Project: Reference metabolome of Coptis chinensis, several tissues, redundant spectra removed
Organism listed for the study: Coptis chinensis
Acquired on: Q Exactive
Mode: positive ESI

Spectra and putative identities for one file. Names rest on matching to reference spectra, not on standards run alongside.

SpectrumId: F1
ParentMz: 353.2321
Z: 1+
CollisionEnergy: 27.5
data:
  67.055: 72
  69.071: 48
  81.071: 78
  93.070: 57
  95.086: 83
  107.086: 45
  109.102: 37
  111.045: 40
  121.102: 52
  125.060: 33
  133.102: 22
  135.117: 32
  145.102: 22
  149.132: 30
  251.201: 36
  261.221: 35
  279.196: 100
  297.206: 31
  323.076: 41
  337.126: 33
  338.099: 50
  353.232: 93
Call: Composition C20H33O5+; not identified further. (p = 0.99).
Assigned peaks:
- 67.055 C5H7+
- 69.071 C5H9+
- 81.071 C6H9+
- 93.070 C7H9+
- 95.086 C7H11+
- 107.086 C8H11+
- 109.102 C8H13+
- 111.045 C6H7O2+
- 121.102 C9H13+
- 125.060 C7H9O2+
- 133.102 C10H13+
- 135.117 C10H15+
- 145.102 C11H13+
- 149.132 C11H17+
- 251.201 C16H27O2+ (C4H6O3 lost)
- 261.221 C18H29O+ (C2H4O4 lost)
- 279.196 C17H27O3+ (C3H6O2 lost)
- 297.206 C17H29O4+ (C3H4O lost)
- 353.232 precursor

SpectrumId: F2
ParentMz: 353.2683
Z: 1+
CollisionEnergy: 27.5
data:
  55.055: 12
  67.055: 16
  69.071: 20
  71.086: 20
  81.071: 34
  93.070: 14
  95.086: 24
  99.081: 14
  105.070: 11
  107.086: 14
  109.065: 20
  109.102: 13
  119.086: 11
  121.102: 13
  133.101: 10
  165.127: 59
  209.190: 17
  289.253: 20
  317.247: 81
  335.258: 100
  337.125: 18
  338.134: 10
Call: C21H37O4+; most likely C21H36O4 as [M+H]+. No structure assigned. (p = 0.90).
Assigned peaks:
- 55.055 C4H7+
- 67.055 C5H7+
- 69.071 C5H9+
- 71.086 C5H11+
- 81.071 C6H9+
- 93.070 C7H9+
- 95.086 C7H11+
- 99.081 C6H11O+
- 105.070 C8H9+
- 107.086 C8H11+
- 109.065 C7H9O+
- 109.102 C8H13+
- 119.086 C9H11+
- 121.102 C9H13+
- 133.101 C10H13+
- 165.127 C11H17O+ (C10H20O3 lost)
- 209.190 C14H25O+ (C7H12O3 lost)
- 289.253 C20H33O+ (CH2O2 + H2O lost)
- 317.247 C21H33O2+ (2 H2O lost)
- 335.258 C21H35O3+ (H2O lost)

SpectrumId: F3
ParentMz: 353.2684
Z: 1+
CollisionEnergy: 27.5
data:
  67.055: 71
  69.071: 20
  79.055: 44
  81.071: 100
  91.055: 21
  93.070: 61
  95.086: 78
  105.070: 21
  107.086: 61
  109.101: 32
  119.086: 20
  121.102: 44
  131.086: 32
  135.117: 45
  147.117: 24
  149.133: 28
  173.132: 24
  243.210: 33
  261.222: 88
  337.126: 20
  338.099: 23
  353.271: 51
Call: MG 18:3, C21H36O4, [M+H]+ (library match). Double-bond position and branching are not determined. (monoacylglycerol).
Assigned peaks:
- 67.055 C5H7+
- 69.071 C5H9+
- 79.055 C6H7+
- 81.071 C6H9+
- 91.055 C7H7+
- 93.070 C7H9+
- 95.086 C7H11+
- 105.070 C8H9+
- 107.086 C8H11+
- 109.101 C8H13+
- 119.086 C9H11+
- 121.102 C9H13+
- 131.086 C10H11+
- 135.117 C10H15+
- 147.117 C11H15+
- 149.133 C11H17+
- 173.132 C13H17+ (C8H20O4 lost)
- 243.210 C18H27+ (C3H10O4 lost)
- 261.222 C18H29O+ (C3H8O3 lost)
- 353.271 precursor

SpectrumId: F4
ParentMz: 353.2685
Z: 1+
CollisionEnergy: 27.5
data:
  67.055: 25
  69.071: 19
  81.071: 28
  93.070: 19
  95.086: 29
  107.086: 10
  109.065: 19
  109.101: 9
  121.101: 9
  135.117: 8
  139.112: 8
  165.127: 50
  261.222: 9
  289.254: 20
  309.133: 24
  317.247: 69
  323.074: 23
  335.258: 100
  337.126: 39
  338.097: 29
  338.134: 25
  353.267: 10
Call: C21H37O4+; most likely C21H36O4 as [M+H]+. No structure assigned. (p = 0.86).
Assigned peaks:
- 67.055 C5H7+
- 69.071 C5H9+
- 81.071 C6H9+
- 93.070 C7H9+
- 95.086 C7H11+
- 107.086 C8H11+
- 109.065 C7H9O+
- 109.101 C8H13+
- 121.101 C9H13+
- 135.117 C10H15+
- 139.112 C9H15O+
- 165.127 C11H17O+ (C10H20O3 lost)
- 261.222 C18H29O+ (C3H8O3 lost)
- 289.254 C20H33O+ (CH2O2 + H2O lost)
- 317.247 C21H33O2+ (2 H2O lost)
- 335.258 C21H35O3+ (H2O lost)
- 353.267 precursor

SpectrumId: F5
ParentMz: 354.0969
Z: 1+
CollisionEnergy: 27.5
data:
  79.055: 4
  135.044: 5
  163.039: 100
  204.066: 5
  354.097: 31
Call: Composition C19H16NO6+; not identified further. (p = 0.97).
Assigned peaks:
- 135.044 C8H7O2+
- 163.039 C9H7O3+ (C10H9NO3 lost)
- 204.066 C11H10NO3+ (C8H6O3 lost)
- 354.097 precursor

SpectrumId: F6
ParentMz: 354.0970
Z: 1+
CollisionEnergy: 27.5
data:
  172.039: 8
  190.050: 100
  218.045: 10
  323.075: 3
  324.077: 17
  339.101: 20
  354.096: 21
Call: C19H16NO6+; most likely C19H15NO6 as [M+H]+. No structure assigned. (p = 0.95).
Ranked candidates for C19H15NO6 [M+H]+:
- Rugosinone, COc1ccc(C(=O)c2nccc3cc4c(cc23)OCO4)c(O)c1OC (21%)
- something else (79%)
Assigned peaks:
- 172.039 C10H6NO2+ (C9H10O4 lost)
- 190.050 C10H8NO3+ (C9H8O3 lost)
- 218.045 C11H8NO4+ (C8H8O2 lost)
- 354.096 precursor

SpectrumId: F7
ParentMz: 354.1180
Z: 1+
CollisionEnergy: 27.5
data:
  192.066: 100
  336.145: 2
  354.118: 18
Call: Composition C16H20NO8+; not identified further. (p = 0.93).
Ranked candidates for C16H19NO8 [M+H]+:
- NCc1cc(=O)oc2cc(OC3OC(CO)C(O)C(O)C3O)ccc12 (15%)
- O=C1CCC(=O)N1c1ccc(OC2OC(CO)C(O)C(O)C2O)cc1 (4%)
- O=C(O)Cc1cn(OC2OC(CO)C(O)C(O)C2O)c2ccccc12 (4%)
- COC(=O)c1cn(OC2OC(CO)C(O)C(O)C2O)c2ccccc12 (4%)
- something else (73%)
Assigned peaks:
- 192.066 C10H10NO3+ (C6H10O5 lost)
- 354.118 precursor

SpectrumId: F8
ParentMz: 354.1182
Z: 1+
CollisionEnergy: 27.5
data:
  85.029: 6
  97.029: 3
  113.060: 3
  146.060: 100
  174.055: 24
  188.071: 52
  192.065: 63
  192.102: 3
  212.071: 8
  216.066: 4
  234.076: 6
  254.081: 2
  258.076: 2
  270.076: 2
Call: Composition C16H20NO8+; not identified further. (p = 1.00).
Assigned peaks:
- 85.029 C4H5O2+
- 146.060 C9H8NO+
- 174.055 C10H8NO2+ (C6H12O6 lost)
- 188.071 C11H10NO2+ (C5H10O6 lost)
- 192.065 C10H10NO3+ (C6H10O5 lost)
- 212.071 C13H10NO2+ (C3H10O6 lost)
- 216.066 C12H10NO3+ (C4H10O5 lost)
- 234.076 C12H12NO4+ (C4H8O4 lost)

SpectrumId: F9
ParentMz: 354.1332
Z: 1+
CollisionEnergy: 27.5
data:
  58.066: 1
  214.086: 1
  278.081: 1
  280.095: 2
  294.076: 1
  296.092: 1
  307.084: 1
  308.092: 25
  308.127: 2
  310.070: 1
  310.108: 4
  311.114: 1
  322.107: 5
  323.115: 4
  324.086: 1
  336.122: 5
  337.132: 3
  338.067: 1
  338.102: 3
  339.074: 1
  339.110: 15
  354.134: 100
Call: Composition C20H20NO5+; not identified further. (p = 1.00).
Assigned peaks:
- 294.076 C17H12NO4+ (C3H8O lost)
- 308.092 C18H14NO4+ (C2H6O lost)
- 308.127 C19H18NO3+ (CH2O2 lost)
- 310.070 C17H12NO5+ (C3H8 lost)
- 310.108 C18H16NO4+ (C2H4O lost)
- 322.107 C19H16NO4+ (CH4O lost)
- 323.115 C19H17NO4+•
- 324.086 C18H14NO5+ (C2H6 lost)
- 336.122 C20H18NO4+ (H2O lost)
- 337.132 C20H19NO4+•
- 338.102 C19H16NO5+ (CH4 lost)
- 339.110 C19H17NO5+•
- 354.134 precursor

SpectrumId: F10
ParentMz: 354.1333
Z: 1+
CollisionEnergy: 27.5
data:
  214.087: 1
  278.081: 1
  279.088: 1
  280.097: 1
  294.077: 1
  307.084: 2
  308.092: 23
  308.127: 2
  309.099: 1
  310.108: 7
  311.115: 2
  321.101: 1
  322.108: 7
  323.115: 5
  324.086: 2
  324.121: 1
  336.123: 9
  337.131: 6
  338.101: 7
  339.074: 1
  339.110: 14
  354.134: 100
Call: Composition C20H20NO5+; not identified further. (p = 1.00).
Assigned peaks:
- 308.092 C18H14NO4+ (C2H6O lost)
- 308.127 C19H18NO3+ (CH2O2 lost)
- 310.108 C18H16NO4+ (C2H4O lost)
- 322.108 C19H16NO4+ (CH4O lost)
- 323.115 C19H17NO4+•
- 324.086 C18H14NO5+ (C2H6 lost)
- 336.123 C20H18NO4+ (H2O lost)
- 337.131 C20H19NO4+•
- 339.110 C19H17NO5+•
- 354.134 precursor

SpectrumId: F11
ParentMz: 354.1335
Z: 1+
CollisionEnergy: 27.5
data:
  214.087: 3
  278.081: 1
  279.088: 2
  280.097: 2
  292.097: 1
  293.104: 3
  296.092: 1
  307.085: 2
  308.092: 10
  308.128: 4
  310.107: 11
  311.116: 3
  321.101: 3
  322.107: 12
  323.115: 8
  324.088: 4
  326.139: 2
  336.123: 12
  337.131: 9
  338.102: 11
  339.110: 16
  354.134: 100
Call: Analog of 8-oxopseudopalmatine (COc1cc2c(cc1OC)-c1cc3cc(OC)c(OC)cc3c(=O)n1CC2); mass difference -14.0157, -CH2. Likely C20H19NO5, observed as [M+H]+. The scaffold is a hypothesis.
Assigned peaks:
- 278.081 C17H12NO3+ (C3H8O2 lost)
- 279.088 C17H13NO3+•
- 280.097 C17H14NO3+ (C3H6O2 lost)
- 292.097 C18H14NO3+ (C2H6O2 lost)
- 293.104 C18H15NO3+•
- 296.092 C17H14NO4+ (C3H6O lost)
- 307.085 C18H13NO4+•
- 308.092 C18H14NO4+ (C2H6O lost)
- 310.107 C18H16NO4+ (C2H4O lost)
- 311.116 C18H17NO4+•
- 321.101 C19H15NO4+•
- 322.107 C19H16NO4+ (CH4O lost)
- 323.115 C19H17NO4+•
- 324.088 C18H14NO5+ (C2H6 lost)
- 337.131 C20H19NO4+•
- 338.102 C19H16NO5+ (CH4 lost)
- 339.110 C19H17NO5+•
- 354.134 precursor

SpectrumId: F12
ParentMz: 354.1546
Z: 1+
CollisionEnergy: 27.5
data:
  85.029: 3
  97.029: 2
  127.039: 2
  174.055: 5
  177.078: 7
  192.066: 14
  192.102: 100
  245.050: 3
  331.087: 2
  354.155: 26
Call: Best ion formula, uncertain: C17H24NO7+. (p = 0.85).
Assigned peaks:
- 174.055 C10H8NO2+ (C7H16O5 lost)
- 192.066 C10H10NO3+ (C7H14O4 lost)
- 192.102 C11H14NO2+ (C6H10O5 lost)
- 354.155 precursor

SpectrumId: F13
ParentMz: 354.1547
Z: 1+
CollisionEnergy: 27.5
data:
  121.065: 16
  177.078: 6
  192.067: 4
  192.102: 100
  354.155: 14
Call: Best ion formula, uncertain: C17H24NO7+. (p = 0.85).
Assigned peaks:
- 121.065 C8H9O+
- 192.102 C11H14NO2+ (C6H10O5 lost)
- 354.155 precursor

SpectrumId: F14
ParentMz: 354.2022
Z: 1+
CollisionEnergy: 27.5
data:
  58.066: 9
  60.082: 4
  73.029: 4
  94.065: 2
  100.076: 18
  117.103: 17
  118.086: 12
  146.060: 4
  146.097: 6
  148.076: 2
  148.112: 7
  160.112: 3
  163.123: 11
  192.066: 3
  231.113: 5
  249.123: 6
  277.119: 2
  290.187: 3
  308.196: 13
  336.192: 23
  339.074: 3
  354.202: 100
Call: Formula C17H27N3O5 ([M+H]+), rings plus double bonds: 6. No structure assigned.
Assigned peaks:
- 58.066 C3H8N+
- 60.082 C3H10N+
- 73.029 C3H5O2+
- 94.065 C6H8N+
- 100.076 C5H10NO+
- 117.103 C5H13N2O+
- 118.086 C5H12NO2+
- 146.060 C9H8NO+
- 146.097 C10H12N+
- 148.076 C9H10NO+
- 148.112 C10H14N+
- 160.112 C11H14N+ (C6H14N2O5 lost)
- 163.123 C10H15N2+ (C7H13NO5 lost)
- 192.066 C10H10NO3+ (C7H18N2O2 lost)
- 249.123 C13H17N2O3+ (C4H11NO2 lost)
- 277.119 C14H17N2O4+ (C3H11NO lost)
- 290.187 C16H24N3O2+ (CH2O2 + H2O lost)
- 308.196 C16H26N3O3+ (CH2O2 lost)
- 336.192 C17H26N3O4+ (H2O lost)
- 354.202 precursor

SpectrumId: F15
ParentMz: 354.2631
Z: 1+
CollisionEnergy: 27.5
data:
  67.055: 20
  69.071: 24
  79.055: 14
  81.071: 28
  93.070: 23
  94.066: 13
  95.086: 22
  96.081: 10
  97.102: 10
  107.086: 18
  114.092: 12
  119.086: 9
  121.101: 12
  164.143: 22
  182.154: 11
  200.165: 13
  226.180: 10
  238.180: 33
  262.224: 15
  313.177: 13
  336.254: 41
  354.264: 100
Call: Composition C20H36NO4+; not identified further. (p = 0.97).
Assigned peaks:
- 67.055 C5H7+
- 69.071 C5H9+
- 79.055 C6H7+
- 81.071 C6H9+
- 93.070 C7H9+
- 94.066 C6H8N+
- 95.086 C7H11+
- 96.081 C6H10N+
- 97.102 C7H13+
- 107.086 C8H11+
- 114.092 C6H12NO+
- 119.086 C9H11+
- 121.101 C9H13+
- 164.143 C11H18N+ (C9H18O4 lost)
- 182.154 C11H20NO+ (C9H16O3 lost)
- 200.165 C11H22NO2+ (C9H14O2 lost)
- 226.180 C13H24NO2+ (C7H12O2 lost)
- 238.180 C14H24NO2+ (C6H12O2 lost)
- 336.254 C20H34NO3+ (H2O lost)
- 354.264 precursor

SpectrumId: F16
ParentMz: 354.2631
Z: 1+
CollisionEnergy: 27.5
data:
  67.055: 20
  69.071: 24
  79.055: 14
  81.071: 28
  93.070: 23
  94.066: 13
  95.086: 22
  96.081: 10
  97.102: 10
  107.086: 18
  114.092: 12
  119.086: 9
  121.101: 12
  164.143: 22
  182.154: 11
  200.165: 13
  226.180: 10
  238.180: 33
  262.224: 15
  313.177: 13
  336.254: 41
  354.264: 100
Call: Composition C20H36NO4+; not identified further. (p = 0.97).
Assigned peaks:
- 67.055 C5H7+
- 69.071 C5H9+
- 79.055 C6H7+
- 81.071 C6H9+
- 93.070 C7H9+
- 94.066 C6H8N+
- 95.086 C7H11+
- 96.081 C6H10N+
- 97.102 C7H13+
- 107.086 C8H11+
- 114.092 C6H12NO+
- 119.086 C9H11+
- 121.101 C9H13+
- 164.143 C11H18N+ (C9H18O4 lost)
- 182.154 C11H20NO+ (C9H16O3 lost)
- 200.165 C11H22NO2+ (C9H14O2 lost)
- 226.180 C13H24NO2+ (C7H12O2 lost)
- 238.180 C14H24NO2+ (C6H12O2 lost)
- 336.254 C20H34NO3+ (H2O lost)
- 354.264 precursor

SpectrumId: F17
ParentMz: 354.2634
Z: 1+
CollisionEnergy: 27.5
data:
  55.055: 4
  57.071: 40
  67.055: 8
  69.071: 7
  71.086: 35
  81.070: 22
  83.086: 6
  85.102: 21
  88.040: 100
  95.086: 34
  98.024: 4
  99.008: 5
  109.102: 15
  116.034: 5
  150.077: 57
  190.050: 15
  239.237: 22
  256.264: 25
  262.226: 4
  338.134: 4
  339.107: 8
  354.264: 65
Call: [M+H-H2O]+ of C20H37NO5: 2-(hexadecanoylamino)butanedioic acid, CCCCCCCCCCCCCCCC(=O)NC(CC(=O)O)C(=O)O, or an isomer much like it. Likely class: Carboxylic acids and derivatives. (p = 0.91).
Ranked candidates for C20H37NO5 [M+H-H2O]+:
- 2-(hexadecanoylamino)butanedioic acid, CCCCCCCCCCCCCCCC(=O)NC(CC(=O)O)C(=O)O (91%)
- something else (9%)
Assigned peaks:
- 55.055 C4H7+
- 57.071 C4H9+
- 67.055 C5H7+
- 69.071 C5H9+
- 71.086 C5H11+
- 81.070 C6H9+
- 83.086 C6H11+
- 85.102 C6H13+
- 88.040 C3H6NO2+
- 95.086 C7H11+
- 99.008 C4H3O3+
- 109.102 C8H13+
- 116.034 C4H6NO3+
- 239.237 C16H31O+ (C4H5NO3 lost)
- 256.264 C16H34NO+ (C4H2O3 lost)
- 354.264 precursor

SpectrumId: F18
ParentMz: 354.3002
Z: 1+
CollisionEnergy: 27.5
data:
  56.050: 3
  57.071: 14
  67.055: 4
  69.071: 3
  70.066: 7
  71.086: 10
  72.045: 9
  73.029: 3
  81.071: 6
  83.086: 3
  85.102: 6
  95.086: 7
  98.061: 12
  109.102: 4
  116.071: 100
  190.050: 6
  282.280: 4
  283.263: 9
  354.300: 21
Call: Composition C21H40NO3+; not identified further. (p = 1.00).
Assigned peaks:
- 57.071 C4H9+
- 67.055 C5H7+
- 70.066 C4H8N+
- 71.086 C5H11+
- 72.045 C3H6NO+
- 81.071 C6H9+
- 85.102 C6H13+
- 95.086 C7H11+
- 98.061 C5H8NO+
- 109.102 C8H13+
- 116.071 C5H10NO2+
- 282.280 C18H36NO+ (C3H4O2 lost)
- 283.263 C18H35O2+ (C3H5NO lost)
- 354.300 precursor

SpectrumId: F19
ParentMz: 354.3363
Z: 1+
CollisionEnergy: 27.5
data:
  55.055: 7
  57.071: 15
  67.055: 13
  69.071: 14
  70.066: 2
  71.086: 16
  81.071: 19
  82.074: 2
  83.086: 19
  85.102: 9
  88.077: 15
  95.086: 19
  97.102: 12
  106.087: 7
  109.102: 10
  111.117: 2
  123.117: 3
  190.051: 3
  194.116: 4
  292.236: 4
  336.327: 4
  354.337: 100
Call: Composition C22H44NO2+; not identified further. (p = 0.99).
Assigned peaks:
- 55.055 C4H7+
- 57.071 C4H9+
- 67.055 C5H7+
- 69.071 C5H9+
- 71.086 C5H11+
- 81.071 C6H9+
- 83.086 C6H11+
- 85.102 C6H13+
- 95.086 C7H11+
- 97.102 C7H13+
- 109.102 C8H13+
- 111.117 C8H15+
- 123.117 C9H15+
- 336.327 C22H42NO+ (H2O lost)
- 354.337 precursor

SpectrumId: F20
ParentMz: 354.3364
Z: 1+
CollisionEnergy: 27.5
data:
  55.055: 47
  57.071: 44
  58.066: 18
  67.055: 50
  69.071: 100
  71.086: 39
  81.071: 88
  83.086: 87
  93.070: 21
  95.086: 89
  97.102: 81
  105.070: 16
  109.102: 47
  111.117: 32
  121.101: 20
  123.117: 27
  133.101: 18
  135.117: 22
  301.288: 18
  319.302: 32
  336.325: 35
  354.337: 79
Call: Composition C22H44NO2+; not identified further. (p = 1.00).
Assigned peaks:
- 55.055 C4H7+
- 57.071 C4H9+
- 58.066 C3H8N+
- 67.055 C5H7+
- 69.071 C5H9+
- 71.086 C5H11+
- 81.071 C6H9+
- 83.086 C6H11+
- 93.070 C7H9+
- 95.086 C7H11+
- 97.102 C7H13+
- 105.070 C8H9+
- 109.102 C8H13+
- 111.117 C8H15+
- 121.101 C9H13+
- 123.117 C9H15+
- 133.101 C10H13+
- 135.117 C10H15+
- 354.337 precursor

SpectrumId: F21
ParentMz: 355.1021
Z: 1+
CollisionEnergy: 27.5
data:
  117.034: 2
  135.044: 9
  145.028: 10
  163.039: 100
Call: Level 2: Chlorogenic Acid | C16H18O9 | [M+H]+ | c1(O)ccc(C=CC(=O)OC2CC(O)(C(=O)O)CC(O)C2O)cc1O Could also be Cryptochlorogenic acid (O=C(C=Cc1ccc(O)c(O)c1)OC1C(O)CC(O)(C(=O)O)CC1O). (Organic oxygen compounds / Organooxygen compounds).
Assigned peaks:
- 117.034 C8H5O+
- 135.044 C8H7O2+
- 145.028 C9H5O2+
- 163.039 C9H7O3+ (C7H12O6 lost)

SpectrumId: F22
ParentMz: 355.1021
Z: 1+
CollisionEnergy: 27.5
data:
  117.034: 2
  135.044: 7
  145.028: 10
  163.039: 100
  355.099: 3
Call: [M+H]+, C16H18O9, O=C(C=Cc1ccc(O)c(O)c1)OC1CC(O)(C(=O)O)CC(O)C1O, Chlorogenic Acid [level 2] The spectrum does not separate it from Cryptochlorogenic acid (O=C(C=Cc1ccc(O)c(O)c1)OC1C(O)CC(O)(C(=O)O)CC1O). Compound class: Organooxygen compounds.
Assigned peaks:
- 117.034 C8H5O+
- 135.044 C8H7O2+
- 145.028 C9H5O2+
- 163.039 C9H7O3+ (C7H12O6 lost)
- 355.099 precursor

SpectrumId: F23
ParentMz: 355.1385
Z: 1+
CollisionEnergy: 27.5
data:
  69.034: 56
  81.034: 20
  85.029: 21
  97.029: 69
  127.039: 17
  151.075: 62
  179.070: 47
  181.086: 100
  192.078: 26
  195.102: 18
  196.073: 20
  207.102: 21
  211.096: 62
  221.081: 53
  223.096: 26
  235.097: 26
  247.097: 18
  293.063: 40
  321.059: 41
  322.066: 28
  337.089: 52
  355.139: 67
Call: Composition C17H23O8+; not identified further. (p = 0.97).
Assigned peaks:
- 69.034 C4H5O+
- 81.034 C5H5O+
- 85.029 C4H5O2+
- 97.029 C5H5O2+
- 127.039 C6H7O3+
- 151.075 C9H11O2+
- 179.070 C10H11O3+ (C7H12O5 lost)
- 181.086 C10H13O3+ (C7H10O5 lost)
- 192.078 C11H12O3+•
- 195.102 C11H15O3+ (C6H8O5 lost)
- 196.073 C10H12O4+•
- 207.102 C12H15O3+ (C5H8O5 lost)
- 211.096 C11H15O4+ (C6H8O4 lost)
- 221.081 C12H13O4+ (C5H10O4 lost)
- 223.096 C12H15O4+ (C5H8O4 lost)
- 235.097 C13H15O4+ (C4H8O4 lost)
- 247.097 C14H15O4+ (C3H8O4 lost)
- 355.139 precursor

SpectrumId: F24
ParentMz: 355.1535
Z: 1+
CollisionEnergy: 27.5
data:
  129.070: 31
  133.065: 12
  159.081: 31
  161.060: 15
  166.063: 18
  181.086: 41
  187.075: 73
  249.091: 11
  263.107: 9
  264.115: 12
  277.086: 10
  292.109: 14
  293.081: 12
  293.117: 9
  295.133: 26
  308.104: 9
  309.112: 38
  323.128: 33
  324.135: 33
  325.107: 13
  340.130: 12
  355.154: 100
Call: Best ion formula, uncertain: C21H23O5+. (p = 0.78).
Assigned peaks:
- 129.070 C10H9+
- 133.065 C9H9O+
- 159.081 C11H11O+ (C10H12O4 lost)
- 161.060 C10H9O2+ (C11H14O3 lost)
- 166.063 C9H10O3+•
- 181.086 C10H13O3+ (C11H10O2 lost)
- 187.075 C12H11O2+ (C9H12O3 lost)
- 249.091 C17H13O2+ (C4H10O3 lost)
- 263.107 C18H15O2+ (C3H8O3 lost)
- 264.115 C18H16O2+•
- 277.086 C18H13O3+ (C3H10O2 lost)
- 292.109 C19H16O3+•
- 293.081 C18H13O4+ (C3H10O lost)
- 293.117 C19H17O3+ (C2H6O2 lost)
- 295.133 C19H19O3+ (C2H4O2 lost)
- 308.104 C19H16O4+•
- 309.112 C19H17O4+ (C2H6O lost)
- 323.128 C20H19O4+ (CH4O lost)
- 324.135 C20H20O4+•
- 325.107 C19H17O5+ (C2H6 lost)
- 340.130 C20H20O5+•
- 355.154 precursor

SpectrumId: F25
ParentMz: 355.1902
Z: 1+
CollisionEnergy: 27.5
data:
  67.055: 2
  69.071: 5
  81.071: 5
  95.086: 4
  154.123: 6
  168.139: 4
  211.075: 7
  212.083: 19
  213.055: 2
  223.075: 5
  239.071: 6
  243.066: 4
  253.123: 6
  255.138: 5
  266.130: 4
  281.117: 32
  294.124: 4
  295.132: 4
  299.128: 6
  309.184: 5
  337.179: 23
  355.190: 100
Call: Composition C22H27O4+; not identified further. (p = 0.99).
Assigned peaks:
- 67.055 C5H7+
- 69.071 C5H9+
- 81.071 C6H9+
- 95.086 C7H11+
- 211.075 C14H11O2+ (C8H16O2 lost)
- 212.083 C14H12O2+•
- 213.055 C13H9O3+ (C9H18O lost)
- 223.075 C15H11O2+ (C7H16O2 lost)
- 239.071 C15H11O3+ (C7H16O lost)
- 253.123 C17H17O2+ (C5H10O2 lost)
- 255.138 C17H19O2+ (C5H8O2 lost)
- 266.130 C18H18O2+•
- 281.117 C18H17O3+ (C4H10O lost)
- 299.128 C18H19O4+ (C4H8 lost)
- 309.184 C21H25O2+ (CH2O2 lost)
- 337.179 C22H25O3+ (H2O lost)
- 355.190 precursor
